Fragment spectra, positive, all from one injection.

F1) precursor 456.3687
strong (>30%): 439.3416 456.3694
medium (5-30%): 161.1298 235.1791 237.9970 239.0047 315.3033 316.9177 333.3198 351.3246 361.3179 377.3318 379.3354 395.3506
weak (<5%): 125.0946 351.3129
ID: Ion formula C26H50NO5+; adduct and structure open. (p = 0.97). RT = 3.9 min.
Assigned peaks: 315.3033 C23H39+ (loss of C3H11NO5) | 351.3246 C23H43O2+ (loss of C3H7NO3) | 395.3506 C25H47O3+ (loss of CH3NO2) | 439.3416 C26H47O5+ (loss of NH3) | 456.3694 C26H50NO5+ precursor

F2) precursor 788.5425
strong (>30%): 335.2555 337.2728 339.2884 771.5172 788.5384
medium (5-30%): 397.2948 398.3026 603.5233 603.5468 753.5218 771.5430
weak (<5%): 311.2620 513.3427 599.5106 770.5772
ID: Likely formula C42H75O10P ([M+NH4]+, ion C42H79NO10P+). Likely class: Glycerophospholipids. (p = 0.95). RT = 4.7 min.
Assigned peaks: 337.2728 C21H37O3+ | 339.2884 C21H39O3+ | 397.2948 C23H41O5+ | 398.3026 C19H45NO5P+ | 603.5468 C36H76O4P+ (loss of C6H3NO6) | 771.5172 C42H76O10P+ (loss of NH3) | 771.5430 C42H78NO9P+• | 788.5384 C42H79NO10P+ precursor

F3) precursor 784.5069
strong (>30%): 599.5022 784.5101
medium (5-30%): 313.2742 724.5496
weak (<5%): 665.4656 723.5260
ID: [M+H]+ of PS 36:4, C42H74NO10P (rule-based lipid annotation). RT = 5.2 min.
Assigned peaks: 313.2742 C19H37O3+ | 599.5022 C39H67O4+ (loss of C3H8NO6P) | 784.5101 C42H75NO10P+ precursor

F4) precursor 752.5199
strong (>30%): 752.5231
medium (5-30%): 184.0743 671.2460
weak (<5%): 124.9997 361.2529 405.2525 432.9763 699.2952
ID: Lipid: PC 34:5 (C42H74NO8P, [M+H]+). RT = 5.1 min.
Assigned peaks: 124.9997 C2H6O4P+ | 184.0743 C5H15NO4P+ | 361.2529 C26H33O+ | 405.2525 C23H35NO5+• | 752.5231 C42H75NO8P+ precursor

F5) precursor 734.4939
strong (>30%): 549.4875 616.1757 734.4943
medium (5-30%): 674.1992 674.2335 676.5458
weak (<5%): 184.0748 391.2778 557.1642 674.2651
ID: [M+H]+ of PS 32:1, C38H72NO10P (rule-based lipid annotation). RT = 5.1 min.
Assigned peaks: 549.4875 C35H65O4+ (loss of C3H8NO6P) | 734.4943 C38H73NO10P+ precursor

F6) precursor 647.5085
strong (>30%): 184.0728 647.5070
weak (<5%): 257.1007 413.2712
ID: Fragments are those of a sphingomyelin. Mass fits SM 30:1;O2, C35H71N2O6P, as [M+H]+. RT = 4.3 min.
Assigned peaks: 184.0728 C5H15NO4P+ | 647.5070 C35H72N2O6P+ precursor

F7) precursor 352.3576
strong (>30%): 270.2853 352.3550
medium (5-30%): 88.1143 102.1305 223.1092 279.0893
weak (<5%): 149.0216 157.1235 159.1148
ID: Unknown. RT = 4.6 min

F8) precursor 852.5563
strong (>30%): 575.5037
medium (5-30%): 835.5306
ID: Fragments are those of a phosphatidylinositol. Mass fits PI 34:2, C43H79O13P, as [M+NH4]+. Only the total of carbons and double bonds is known. RT = 5.2 min.
Assigned peaks: 575.5037 C37H67O4+ | 835.5306 C43H80O13P+ (loss of NH3)

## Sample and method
Organism or sample type: Homo sapiens
Method: QTOF positive mode
Material: subcutaneous adipose tissue
Treatment: before acute exercise
Project: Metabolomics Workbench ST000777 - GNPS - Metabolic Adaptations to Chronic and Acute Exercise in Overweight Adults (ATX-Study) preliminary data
